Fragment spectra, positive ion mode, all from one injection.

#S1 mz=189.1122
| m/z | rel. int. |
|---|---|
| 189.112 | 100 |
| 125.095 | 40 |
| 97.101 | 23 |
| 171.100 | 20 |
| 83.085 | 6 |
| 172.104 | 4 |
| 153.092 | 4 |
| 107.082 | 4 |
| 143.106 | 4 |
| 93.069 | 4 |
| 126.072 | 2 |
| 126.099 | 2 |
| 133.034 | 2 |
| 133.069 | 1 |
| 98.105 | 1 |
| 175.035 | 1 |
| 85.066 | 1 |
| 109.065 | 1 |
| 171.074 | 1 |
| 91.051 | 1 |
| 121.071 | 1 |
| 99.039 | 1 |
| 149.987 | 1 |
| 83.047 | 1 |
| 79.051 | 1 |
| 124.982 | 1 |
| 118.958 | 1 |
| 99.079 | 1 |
Putatively Azelaic acid (C9H16O4, [M+H]+): O=C(O)CCCCCCCC(=O)O. Compound class: Lipids and lipid-like molecules > Fatty Acyls. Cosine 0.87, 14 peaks. RT = 177 s.
Assigned peaks: 83.085 C6H11+ | 97.101 C7H13+ loss of C2H4O4 | 143.106 C8H15O2+ loss of CH2O2 | 189.112 C9H17O4+ (precursor)

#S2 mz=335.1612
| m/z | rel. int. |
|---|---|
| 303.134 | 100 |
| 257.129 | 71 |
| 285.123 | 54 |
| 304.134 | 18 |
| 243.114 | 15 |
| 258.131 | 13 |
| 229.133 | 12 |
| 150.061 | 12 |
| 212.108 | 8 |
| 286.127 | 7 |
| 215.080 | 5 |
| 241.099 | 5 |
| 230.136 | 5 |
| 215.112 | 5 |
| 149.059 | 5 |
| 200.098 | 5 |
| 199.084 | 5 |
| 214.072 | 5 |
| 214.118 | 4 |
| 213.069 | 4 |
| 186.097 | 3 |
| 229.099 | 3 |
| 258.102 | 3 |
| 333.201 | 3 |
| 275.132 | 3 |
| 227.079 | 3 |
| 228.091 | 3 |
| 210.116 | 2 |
Ion C17H23N2O5+, likely [M+H]+ of C17H22N2O5; structure open. Estimated probability 0.96. RT = 196 s.
Assigned peaks: 149.059 C9H9O2+ | 212.108 C14H14NO+ | 229.133 C14H17N2O+ | 243.114 C14H15N2O2+ loss of C3H8O3 | 257.129 C15H17N2O2+ loss of C2H6O3 | 285.123 C16H17N2O3+ loss of CH6O2 | 303.134 C16H19N2O4+ loss of CH4O

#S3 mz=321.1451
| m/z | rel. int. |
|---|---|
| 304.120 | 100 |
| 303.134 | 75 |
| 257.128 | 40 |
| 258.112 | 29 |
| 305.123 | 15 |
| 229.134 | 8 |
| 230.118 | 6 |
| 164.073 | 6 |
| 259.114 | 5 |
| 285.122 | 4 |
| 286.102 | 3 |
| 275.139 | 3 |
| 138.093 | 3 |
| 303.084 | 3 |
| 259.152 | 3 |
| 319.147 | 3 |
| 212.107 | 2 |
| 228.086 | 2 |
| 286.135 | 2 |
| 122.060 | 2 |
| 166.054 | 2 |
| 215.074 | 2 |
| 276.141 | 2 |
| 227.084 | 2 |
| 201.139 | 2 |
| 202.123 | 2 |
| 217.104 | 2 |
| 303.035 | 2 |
Composition C16H21N2O5+; not identified further. Estimated probability 1.00. RT = 182 s.
Assigned peaks: 229.134 C14H17N2O+ loss of C2H4O4 | 230.118 C14H16NO2+ loss of C2H5NO3 | 257.128 C15H17N2O2+ loss of CH2O2 + H2O | 258.112 C15H16NO3+ loss of CH5NO2 | 285.122 C16H17N2O3+ loss of 2 H2O | 303.134 C16H19N2O4+ loss of H2O | 304.120 C16H18NO5+ loss of NH3

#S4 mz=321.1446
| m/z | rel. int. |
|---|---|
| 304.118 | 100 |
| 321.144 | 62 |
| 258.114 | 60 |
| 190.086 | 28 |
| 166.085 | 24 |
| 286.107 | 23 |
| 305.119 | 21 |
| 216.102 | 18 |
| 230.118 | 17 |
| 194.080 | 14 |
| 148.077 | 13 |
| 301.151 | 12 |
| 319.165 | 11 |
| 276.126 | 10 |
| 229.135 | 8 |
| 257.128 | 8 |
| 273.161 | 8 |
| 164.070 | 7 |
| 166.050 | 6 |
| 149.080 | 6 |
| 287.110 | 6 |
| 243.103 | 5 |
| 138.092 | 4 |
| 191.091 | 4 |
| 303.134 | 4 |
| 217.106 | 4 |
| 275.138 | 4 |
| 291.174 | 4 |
Composition C16H21N2O5+; not identified further. Estimated probability 1.00. RT = 193 s.
Assigned peaks: 138.092 C8H12NO+ | 148.077 C9H10NO+ | 164.070 C9H10NO2+ | 166.050 C8H8NO3+ | 190.086 C11H12NO2+ | 216.102 C13H14NO2+ | 230.118 C14H16NO2+ loss of C2H5NO3 | 257.128 C15H17N2O2+ loss of CH2O2 + H2O | 286.107 C16H16NO4+ loss of H2O + NH3 | 303.134 C16H19N2O4+ loss of H2O | 304.118 C16H18NO5+ loss of NH3 | 321.144 C16H21N2O5+ (precursor)

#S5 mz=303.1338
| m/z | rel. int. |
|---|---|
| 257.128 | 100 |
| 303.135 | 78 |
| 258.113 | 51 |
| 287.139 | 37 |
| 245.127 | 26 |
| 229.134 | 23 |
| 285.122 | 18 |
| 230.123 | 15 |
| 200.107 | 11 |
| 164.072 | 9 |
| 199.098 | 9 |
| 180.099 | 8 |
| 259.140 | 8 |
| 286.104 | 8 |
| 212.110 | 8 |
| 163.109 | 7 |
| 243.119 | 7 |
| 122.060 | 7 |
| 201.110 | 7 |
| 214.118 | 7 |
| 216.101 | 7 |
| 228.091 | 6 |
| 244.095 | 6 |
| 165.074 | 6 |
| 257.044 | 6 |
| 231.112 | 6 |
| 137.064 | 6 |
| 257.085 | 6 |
Composition C16H19N2O4+; not identified further. Estimated probability 0.98. RT = 183 s.
Assigned peaks: 122.060 C7H8NO+ | 199.098 C10H15O4+ | 200.107 C13H14NO+ | 216.101 C13H14NO2+ loss of C3H5NO2 | 229.134 C14H17N2O+ loss of C2H2O3 | 231.112 C13H15N2O2+ loss of C3H4O2 | 245.127 C14H17N2O2+ loss of C2H2O2 | 257.128 C15H17N2O2+ loss of CH2O2 | 258.113 C15H16NO3+ loss of CH3NO | 285.122 C16H17N2O3+ loss of H2O | 303.135 C16H19N2O4+ (precursor)

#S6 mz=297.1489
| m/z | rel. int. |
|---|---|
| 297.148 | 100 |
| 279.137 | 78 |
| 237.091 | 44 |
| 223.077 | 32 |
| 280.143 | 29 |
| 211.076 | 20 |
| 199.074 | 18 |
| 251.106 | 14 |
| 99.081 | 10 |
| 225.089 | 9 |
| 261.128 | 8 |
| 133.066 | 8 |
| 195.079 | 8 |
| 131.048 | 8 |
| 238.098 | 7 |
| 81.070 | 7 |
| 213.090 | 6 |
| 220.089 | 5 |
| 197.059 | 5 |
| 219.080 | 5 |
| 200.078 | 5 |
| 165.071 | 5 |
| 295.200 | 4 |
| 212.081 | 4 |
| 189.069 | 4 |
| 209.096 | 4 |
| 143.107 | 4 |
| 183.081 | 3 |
Ion C19H21O3+, likely [M+H]+ of C19H20O3; structure open. Estimated probability 0.93. RT = 191 s.
Assigned peaks: 81.070 C6H9+ | 99.081 C6H11O+ | 131.048 C9H7O+ | 133.066 C9H9O+ | 143.107 C8H15O2+ | 183.081 C13H11O+ | 209.096 C15H13O+ loss of C4H8O2 | 211.076 C14H11O2+ loss of C5H10O | 219.080 C16H11O+ loss of C3H10O2 | 237.091 C16H13O2+ loss of C3H8O | 251.106 C17H15O2+ loss of C2H6O | 261.128 C19H17O+ loss of 2 H2O | 279.137 C19H19O2+ loss of H2O | 297.148 C19H21O3+ (precursor)

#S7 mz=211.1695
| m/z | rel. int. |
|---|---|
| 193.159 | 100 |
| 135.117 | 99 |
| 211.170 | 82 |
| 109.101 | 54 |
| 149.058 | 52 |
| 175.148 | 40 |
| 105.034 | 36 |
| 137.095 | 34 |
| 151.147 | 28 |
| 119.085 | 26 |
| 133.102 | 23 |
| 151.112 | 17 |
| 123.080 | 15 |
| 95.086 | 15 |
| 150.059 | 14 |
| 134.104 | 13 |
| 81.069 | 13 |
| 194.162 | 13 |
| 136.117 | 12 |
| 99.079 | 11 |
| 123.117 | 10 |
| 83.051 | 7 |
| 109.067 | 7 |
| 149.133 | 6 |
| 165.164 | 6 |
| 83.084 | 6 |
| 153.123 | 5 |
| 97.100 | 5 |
Composition C13H23O2+; not identified further. Possibly formed in the source. Estimated probability 0.99. RT = 179 s.
Assigned peaks: 81.069 C6H9+ | 95.086 C7H11+ | 109.101 C8H13+ | 123.080 C8H11O+ loss of C5H12O | 123.117 C9H15+ loss of C4H8O2 | 135.117 C10H15+ loss of C3H8O2 | 149.133 C11H17+ loss of C2H6O2 | 151.112 C10H15O+ loss of C3H8O | 165.164 C12H21+ loss of CH2O2 | 175.148 C13H19+ loss of 2 H2O | 193.159 C13H21O+ loss of H2O | 211.170 C13H23O2+ (precursor)

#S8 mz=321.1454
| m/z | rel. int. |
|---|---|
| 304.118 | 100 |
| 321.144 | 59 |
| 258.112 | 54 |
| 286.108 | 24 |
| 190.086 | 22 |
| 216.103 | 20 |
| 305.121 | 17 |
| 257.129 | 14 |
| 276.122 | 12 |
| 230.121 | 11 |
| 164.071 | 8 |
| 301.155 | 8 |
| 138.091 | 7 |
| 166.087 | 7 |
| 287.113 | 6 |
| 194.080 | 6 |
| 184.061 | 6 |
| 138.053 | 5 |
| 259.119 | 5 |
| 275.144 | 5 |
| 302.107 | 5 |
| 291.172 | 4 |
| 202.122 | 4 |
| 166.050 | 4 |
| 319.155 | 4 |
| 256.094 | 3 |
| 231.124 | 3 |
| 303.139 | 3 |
Composition C16H21N2O5+; not identified further. Estimated probability 1.00. RT = 196 s.
Assigned peaks: 138.091 C8H12NO+ | 164.071 C9H10NO2+ | 166.087 C9H12NO2+ | 184.061 C8H10NO4+ | 190.086 C11H12NO2+ | 194.080 C10H12NO3+ | 257.129 C15H17N2O2+ loss of CH2O2 + H2O | 258.112 C15H16NO3+ loss of CH5NO2 | 286.108 C16H16NO4+ loss of H2O + NH3 | 304.118 C16H18NO5+ loss of NH3 | 321.144 C16H21N2O5+ (precursor)

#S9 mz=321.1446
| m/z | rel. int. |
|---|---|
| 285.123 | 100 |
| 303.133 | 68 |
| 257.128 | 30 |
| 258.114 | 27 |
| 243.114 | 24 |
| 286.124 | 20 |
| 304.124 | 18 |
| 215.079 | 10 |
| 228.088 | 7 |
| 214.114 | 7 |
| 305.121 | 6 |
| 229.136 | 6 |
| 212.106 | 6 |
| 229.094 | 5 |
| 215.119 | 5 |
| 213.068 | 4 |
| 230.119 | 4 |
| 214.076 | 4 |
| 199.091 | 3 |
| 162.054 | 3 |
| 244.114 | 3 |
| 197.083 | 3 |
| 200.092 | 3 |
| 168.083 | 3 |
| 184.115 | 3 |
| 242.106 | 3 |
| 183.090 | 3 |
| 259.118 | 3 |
Ion C16H21N2O5+, likely [M+H]+ of C16H20N2O5; structure open. Estimated probability 0.87. RT = 176 s.
Assigned peaks: 243.114 C14H15N2O2+ loss of C2H6O3 | 257.128 C15H17N2O2+ loss of CH2O2 + H2O | 258.114 C15H16NO3+ loss of CH5NO2 | 285.123 C16H17N2O3+ loss of 2 H2O | 303.133 C16H19N2O4+ loss of H2O

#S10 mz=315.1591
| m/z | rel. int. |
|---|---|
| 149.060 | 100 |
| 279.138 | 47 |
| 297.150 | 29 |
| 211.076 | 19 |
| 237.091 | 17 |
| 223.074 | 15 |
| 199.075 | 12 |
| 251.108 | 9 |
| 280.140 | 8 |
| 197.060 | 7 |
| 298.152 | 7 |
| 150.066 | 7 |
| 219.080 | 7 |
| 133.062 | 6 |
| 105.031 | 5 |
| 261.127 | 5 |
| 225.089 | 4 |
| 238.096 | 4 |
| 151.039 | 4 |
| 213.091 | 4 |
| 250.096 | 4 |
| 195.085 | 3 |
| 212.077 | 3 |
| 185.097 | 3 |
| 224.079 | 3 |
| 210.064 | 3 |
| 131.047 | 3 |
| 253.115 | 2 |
Composition C19H23O4+; not identified further. Estimated probability 0.98. RT = 190 s.
Assigned peaks: 149.060 C9H9O2+ | 197.060 C13H9O2+ | 199.075 C13H11O2+ | 211.076 C14H11O2+ | 219.080 C16H11O+ loss of C3H12O3 | 237.091 C16H13O2+ loss of C3H10O2 | 251.108 C17H15O2+ loss of C2H8O2 | 261.127 C19H17O+ loss of 3 H2O | 279.138 C19H19O2+ loss of 2 H2O | 297.150 C19H21O3+ loss of H2O

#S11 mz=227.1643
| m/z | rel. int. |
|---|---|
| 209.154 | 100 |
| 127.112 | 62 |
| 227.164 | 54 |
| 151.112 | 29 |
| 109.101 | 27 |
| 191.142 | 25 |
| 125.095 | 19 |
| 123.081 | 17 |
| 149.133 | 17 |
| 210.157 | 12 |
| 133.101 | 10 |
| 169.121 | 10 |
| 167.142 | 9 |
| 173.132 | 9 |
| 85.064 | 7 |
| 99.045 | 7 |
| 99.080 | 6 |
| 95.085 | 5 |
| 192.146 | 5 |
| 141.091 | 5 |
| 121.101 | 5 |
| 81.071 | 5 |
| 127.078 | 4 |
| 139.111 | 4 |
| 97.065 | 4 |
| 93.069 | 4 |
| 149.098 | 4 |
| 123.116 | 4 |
Ion C13H23O3+, likely [M+H]+ of C13H22O3; structure open. Estimated probability 0.89. RT = 170 s.
Assigned peaks: 85.064 C5H9O+ | 95.085 C7H11+ | 99.045 C5H7O2+ | 99.080 C6H11O+ | 109.101 C8H13+ | 121.101 C9H13+ | 123.081 C8H11O+ | 127.112 C8H15O+ | 133.101 C10H13+ loss of C3H10O3 | 139.111 C9H15O+ loss of C4H8O2 | 141.091 C8H13O2+ loss of C5H10O | 149.133 C11H17+ loss of C2H6O3 | 151.112 C10H15O+ loss of C3H8O2 | 167.142 C11H19O+ loss of C2H4O2 | 173.132 C13H17+ loss of 3 H2O | 191.142 C13H19O+ loss of 2 H2O | 209.154 C13H21O2+ loss of H2O | 227.164 C13H23O3+ (precursor)
Candidates for C13H22O3 [M+H]+, with the chance of each: 6,6-dimethyl-2,5,10-undecanetrione, CC(=O)CCCC(C)(C)C(=O)CCC(C)=O 19% | not listed 81%

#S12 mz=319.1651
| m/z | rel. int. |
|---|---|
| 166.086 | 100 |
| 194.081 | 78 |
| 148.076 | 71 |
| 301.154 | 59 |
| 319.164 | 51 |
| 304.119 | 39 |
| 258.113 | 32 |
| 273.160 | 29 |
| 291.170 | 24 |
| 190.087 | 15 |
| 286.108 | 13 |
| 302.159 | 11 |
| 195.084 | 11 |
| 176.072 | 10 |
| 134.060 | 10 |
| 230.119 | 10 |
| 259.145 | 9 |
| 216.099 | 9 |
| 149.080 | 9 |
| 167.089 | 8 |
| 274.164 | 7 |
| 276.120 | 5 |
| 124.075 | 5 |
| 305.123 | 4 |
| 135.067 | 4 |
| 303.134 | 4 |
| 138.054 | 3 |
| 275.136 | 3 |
Ion C17H23N2O4+, likely [M+H]+ of C17H22N2O4; structure open. Estimated probability 0.93. RT = 192 s.
Assigned peaks: 124.075 C7H10NO+ | 134.060 C8H8NO+ | 148.076 C9H10NO+ | 166.086 C9H12NO2+ | 176.072 C10H10NO2+ | 190.087 C11H12NO2+ | 194.081 C10H12NO3+ | 258.113 C15H16NO3+ loss of C2H7NO | 259.145 C15H19N2O2+ loss of C2H4O2 | 273.160 C16H21N2O2+ loss of CH2O2 | 291.170 C16H23N2O3+ loss of CO | 301.154 C17H21N2O3+ loss of H2O | 319.164 C17H23N2O4+ (precursor)

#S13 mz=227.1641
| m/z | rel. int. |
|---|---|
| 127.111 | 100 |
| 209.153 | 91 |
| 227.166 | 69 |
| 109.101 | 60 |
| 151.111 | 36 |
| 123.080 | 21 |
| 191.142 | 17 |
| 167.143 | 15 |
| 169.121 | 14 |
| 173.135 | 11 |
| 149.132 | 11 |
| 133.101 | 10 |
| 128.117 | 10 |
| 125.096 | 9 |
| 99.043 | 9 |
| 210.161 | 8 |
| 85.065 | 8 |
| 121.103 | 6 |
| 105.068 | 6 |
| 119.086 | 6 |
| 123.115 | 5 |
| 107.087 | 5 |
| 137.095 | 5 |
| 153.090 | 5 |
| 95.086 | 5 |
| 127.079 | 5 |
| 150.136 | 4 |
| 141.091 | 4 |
Composition C13H23O3+; not identified further. Estimated probability 1.00. RT = 169 s.
Assigned peaks: 85.065 C5H9O+ | 95.086 C7H11+ | 109.101 C8H13+ | 119.086 C9H11+ | 123.080 C8H11O+ | 125.096 C8H13O+ | 127.111 C8H15O+ | 133.101 C10H13+ loss of C3H10O3 | 141.091 C8H13O2+ loss of C5H10O | 149.132 C11H17+ loss of C2H6O3 | 167.143 C11H19O+ loss of C2H4O2 | 191.142 C13H19O+ loss of 2 H2O | 209.153 C13H21O2+ loss of H2O | 227.166 C13H23O3+ (precursor)

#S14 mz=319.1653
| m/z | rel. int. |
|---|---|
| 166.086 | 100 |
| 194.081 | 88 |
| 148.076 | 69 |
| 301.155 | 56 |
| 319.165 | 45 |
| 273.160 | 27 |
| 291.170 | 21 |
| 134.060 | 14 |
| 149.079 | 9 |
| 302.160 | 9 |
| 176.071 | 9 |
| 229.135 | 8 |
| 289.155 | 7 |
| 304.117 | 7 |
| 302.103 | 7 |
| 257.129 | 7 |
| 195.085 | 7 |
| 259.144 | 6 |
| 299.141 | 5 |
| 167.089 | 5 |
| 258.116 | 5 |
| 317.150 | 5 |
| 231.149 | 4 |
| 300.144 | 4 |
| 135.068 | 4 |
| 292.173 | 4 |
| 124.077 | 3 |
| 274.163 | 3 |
Composition C17H23N2O4+; not identified further. Estimated probability 1.00. RT = 197 s.
Assigned peaks: 134.060 C8H8NO+ | 148.076 C9H10NO+ | 166.086 C9H12NO2+ | 176.071 C10H10NO2+ | 194.081 C10H12NO3+ | 231.149 C14H19N2O+ loss of C3H4O3 | 257.129 C15H17N2O2+ loss of C2H6O2 | 259.144 C15H19N2O2+ loss of C2H4O2 | 273.160 C16H21N2O2+ loss of CH2O2 | 289.155 C16H21N2O3+ loss of CH2O | 291.170 C16H23N2O3+ loss of CO | 301.155 C17H21N2O3+ loss of H2O | 319.165 C17H23N2O4+ (precursor)

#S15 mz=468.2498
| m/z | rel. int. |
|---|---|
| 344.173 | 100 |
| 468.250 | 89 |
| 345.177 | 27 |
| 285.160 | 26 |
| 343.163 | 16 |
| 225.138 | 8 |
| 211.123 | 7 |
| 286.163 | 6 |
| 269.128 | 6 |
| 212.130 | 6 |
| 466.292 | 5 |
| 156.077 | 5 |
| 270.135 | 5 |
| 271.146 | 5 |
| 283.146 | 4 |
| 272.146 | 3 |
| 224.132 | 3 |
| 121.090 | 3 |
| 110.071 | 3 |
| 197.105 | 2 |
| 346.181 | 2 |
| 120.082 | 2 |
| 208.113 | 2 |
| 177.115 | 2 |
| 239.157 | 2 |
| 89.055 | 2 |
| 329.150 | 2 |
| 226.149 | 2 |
Composition C26H34N3O5+; not identified further. Possibly formed in the source. Estimated probability 0.91. RT = 195 s.
Assigned peaks: 156.077 C6H10N3O2+ | 211.123 C14H15N2+ | 225.138 C15H17N2+ | 269.128 C16H17N2O2+ | 283.146 C17H19N2O2+ | 285.160 C17H21N2O2+ | 344.173 C19H24N2O4+• | 468.250 C26H34N3O5+ (precursor)

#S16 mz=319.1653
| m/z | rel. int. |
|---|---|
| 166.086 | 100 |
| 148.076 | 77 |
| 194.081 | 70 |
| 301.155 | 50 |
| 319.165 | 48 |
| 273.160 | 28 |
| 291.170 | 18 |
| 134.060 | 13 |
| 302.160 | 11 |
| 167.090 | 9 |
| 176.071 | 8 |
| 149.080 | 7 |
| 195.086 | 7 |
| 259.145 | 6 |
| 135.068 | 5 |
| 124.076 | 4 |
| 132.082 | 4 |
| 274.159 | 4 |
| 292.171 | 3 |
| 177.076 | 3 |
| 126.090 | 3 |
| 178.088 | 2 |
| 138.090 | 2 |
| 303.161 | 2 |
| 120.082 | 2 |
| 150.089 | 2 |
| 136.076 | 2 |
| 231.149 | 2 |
Ion C17H23N2O4+, likely [M+H]+ of C17H22N2O4; structure open. Estimated probability 0.96. RT = 191 s.
Assigned peaks: 134.060 C8H8NO+ | 148.076 C9H10NO+ | 166.086 C9H12NO2+ | 176.071 C10H10NO2+ | 194.081 C10H12NO3+ | 259.145 C15H19N2O2+ loss of C2H4O2 | 273.160 C16H21N2O2+ loss of CH2O2 | 291.170 C16H23N2O3+ loss of CO | 301.155 C17H21N2O3+ loss of H2O | 319.165 C17H23N2O4+ (precursor)

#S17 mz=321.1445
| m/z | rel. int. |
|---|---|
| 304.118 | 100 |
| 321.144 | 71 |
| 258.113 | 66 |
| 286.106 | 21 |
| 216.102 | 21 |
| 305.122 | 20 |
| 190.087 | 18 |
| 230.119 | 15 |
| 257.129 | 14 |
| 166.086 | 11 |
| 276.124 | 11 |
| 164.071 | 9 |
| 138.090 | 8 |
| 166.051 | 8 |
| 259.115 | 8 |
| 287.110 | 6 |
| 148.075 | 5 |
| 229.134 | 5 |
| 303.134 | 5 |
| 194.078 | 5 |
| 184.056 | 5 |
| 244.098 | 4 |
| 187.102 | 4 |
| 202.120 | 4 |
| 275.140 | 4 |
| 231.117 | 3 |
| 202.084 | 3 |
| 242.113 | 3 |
Composition C16H21N2O5+; not identified further. Estimated probability 1.00. RT = 195 s.
Assigned peaks: 164.071 C9H10NO2+ | 166.086 C9H12NO2+ | 216.102 C13H14NO2+ | 229.134 C14H17N2O+ loss of C2H4O4 | 244.098 C14H14NO3+ loss of C2H7NO2 | 257.129 C15H17N2O2+ loss of CH2O2 + H2O | 258.113 C15H16NO3+ loss of CH5NO2 | 276.124 C15H18NO4+ loss of CH3NO | 286.106 C16H16NO4+ loss of H2O + NH3 | 303.134 C16H19N2O4+ loss of H2O | 304.118 C16H18NO5+ loss of NH3 | 321.144 C16H21N2O5+ (precursor)

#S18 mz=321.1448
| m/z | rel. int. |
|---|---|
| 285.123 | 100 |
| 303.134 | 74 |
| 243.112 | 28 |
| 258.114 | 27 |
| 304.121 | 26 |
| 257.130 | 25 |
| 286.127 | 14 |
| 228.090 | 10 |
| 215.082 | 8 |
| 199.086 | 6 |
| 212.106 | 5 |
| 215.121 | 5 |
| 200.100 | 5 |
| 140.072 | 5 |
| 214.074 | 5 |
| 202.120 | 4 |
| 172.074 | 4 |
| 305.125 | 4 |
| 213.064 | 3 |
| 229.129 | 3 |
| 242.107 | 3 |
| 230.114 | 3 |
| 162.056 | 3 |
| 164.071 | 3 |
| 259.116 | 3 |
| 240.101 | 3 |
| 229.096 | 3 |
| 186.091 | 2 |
Ion C16H21N2O5+, likely [M+H]+ of C16H20N2O5; structure open. Estimated probability 0.88. RT = 176 s.
Assigned peaks: 140.072 C7H10NO2+ | 199.086 C12H11N2O+ | 212.106 C14H14NO+ | 215.082 C12H11N2O2+ | 228.090 C13H12N2O2+• | 243.112 C14H15N2O2+ loss of C2H6O3 | 258.114 C15H16NO3+ loss of CH5NO2 | 285.123 C16H17N2O3+ loss of 2 H2O | 303.134 C16H19N2O4+ loss of H2O

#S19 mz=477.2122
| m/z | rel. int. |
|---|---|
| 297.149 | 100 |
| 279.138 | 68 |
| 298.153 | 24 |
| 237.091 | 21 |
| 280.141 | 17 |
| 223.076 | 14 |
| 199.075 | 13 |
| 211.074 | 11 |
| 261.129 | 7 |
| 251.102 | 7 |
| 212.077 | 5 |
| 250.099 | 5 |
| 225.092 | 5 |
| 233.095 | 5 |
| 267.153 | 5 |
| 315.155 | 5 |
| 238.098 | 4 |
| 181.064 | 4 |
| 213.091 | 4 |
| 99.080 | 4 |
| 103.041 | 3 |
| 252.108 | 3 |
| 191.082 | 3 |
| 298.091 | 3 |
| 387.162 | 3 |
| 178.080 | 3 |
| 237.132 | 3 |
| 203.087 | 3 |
Ion C25H33O9+, likely [M+H]+ of C25H32O9; structure open. Estimated probability 0.97. RT = 191 s.
Assigned peaks: 181.064 C13H9O+ | 199.075 C13H11O2+ | 223.076 C15H11O2+ | 225.092 C15H13O2+ | 237.091 C16H13O2+ | 279.138 C19H19O2+ | 297.149 C19H21O3+

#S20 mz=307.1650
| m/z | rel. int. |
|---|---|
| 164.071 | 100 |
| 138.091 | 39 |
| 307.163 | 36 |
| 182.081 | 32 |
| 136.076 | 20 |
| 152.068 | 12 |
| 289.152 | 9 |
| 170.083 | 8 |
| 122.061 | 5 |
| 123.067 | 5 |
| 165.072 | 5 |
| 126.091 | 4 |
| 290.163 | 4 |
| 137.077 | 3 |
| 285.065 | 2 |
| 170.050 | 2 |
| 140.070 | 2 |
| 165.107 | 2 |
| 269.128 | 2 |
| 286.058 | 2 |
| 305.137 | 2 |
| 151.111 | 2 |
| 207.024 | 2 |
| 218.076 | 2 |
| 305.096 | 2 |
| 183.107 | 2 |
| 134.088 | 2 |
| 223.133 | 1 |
Composition C16H23N2O4+; not identified further. Estimated probability 0.99. RT = 165 s.
Assigned peaks: 122.061 C7H8NO+ | 136.076 C8H10NO+ | 138.091 C8H12NO+ | 164.071 C9H10NO2+ | 182.081 C9H12NO3+ | 307.163 C16H23N2O4+ (precursor)

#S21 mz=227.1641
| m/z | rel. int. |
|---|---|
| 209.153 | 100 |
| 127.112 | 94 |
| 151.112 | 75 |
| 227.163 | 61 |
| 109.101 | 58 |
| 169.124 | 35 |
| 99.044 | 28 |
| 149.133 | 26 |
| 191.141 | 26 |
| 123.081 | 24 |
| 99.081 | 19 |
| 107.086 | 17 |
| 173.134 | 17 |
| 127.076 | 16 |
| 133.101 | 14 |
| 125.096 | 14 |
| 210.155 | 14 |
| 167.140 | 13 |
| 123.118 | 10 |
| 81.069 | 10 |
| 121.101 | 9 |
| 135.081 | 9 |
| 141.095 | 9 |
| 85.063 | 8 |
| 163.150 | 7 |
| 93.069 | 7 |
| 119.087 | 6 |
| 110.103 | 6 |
Composition C13H23O3+; not identified further. Estimated probability 1.00. RT = 166 s.
Assigned peaks: 81.069 C6H9+ | 93.069 C7H9+ | 99.044 C5H7O2+ | 99.081 C6H11O+ | 107.086 C8H11+ | 109.101 C8H13+ | 121.101 C9H13+ | 123.081 C8H11O+ | 123.118 C9H15+ | 125.096 C8H13O+ | 127.076 C7H11O2+ | 127.112 C8H15O+ | 133.101 C10H13+ loss of C3H10O3 | 149.133 C11H17+ loss of C2H6O3 | 151.112 C10H15O+ loss of C3H8O2 | 209.153 C13H21O2+ loss of H2O | 227.163 C13H23O3+ (precursor)

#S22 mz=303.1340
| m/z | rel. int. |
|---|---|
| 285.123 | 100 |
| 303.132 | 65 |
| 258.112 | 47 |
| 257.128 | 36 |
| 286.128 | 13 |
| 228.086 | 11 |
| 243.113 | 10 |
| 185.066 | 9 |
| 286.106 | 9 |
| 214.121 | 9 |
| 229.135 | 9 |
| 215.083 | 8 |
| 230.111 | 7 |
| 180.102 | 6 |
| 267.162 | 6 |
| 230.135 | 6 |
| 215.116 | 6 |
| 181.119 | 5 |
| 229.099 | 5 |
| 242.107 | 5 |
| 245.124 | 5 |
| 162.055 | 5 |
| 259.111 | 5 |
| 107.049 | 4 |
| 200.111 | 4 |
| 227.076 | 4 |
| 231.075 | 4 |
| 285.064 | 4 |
Composition C16H19N2O4+; not identified further. Estimated probability 0.97. RT = 176 s.
Assigned peaks: 107.049 C7H7O+ | 162.055 C9H8NO2+ | 180.102 C10H14NO2+ | 229.135 C14H17N2O+ loss of C2H2O3 | 243.113 C14H15N2O2+ loss of C2H4O2 | 257.128 C15H17N2O2+ loss of CH2O2 | 258.112 C15H16NO3+ loss of CH3NO | 285.123 C16H17N2O3+ loss of H2O | 286.106 C16H16NO4+ loss of NH3 | 303.132 C16H19N2O4+ (precursor)

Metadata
Sample origin: Homo sapiens
Mass spectrometer: maXis
Material: feces
Project: Danone fermentation study
Keywords: fecal, fermentation, fermented foods
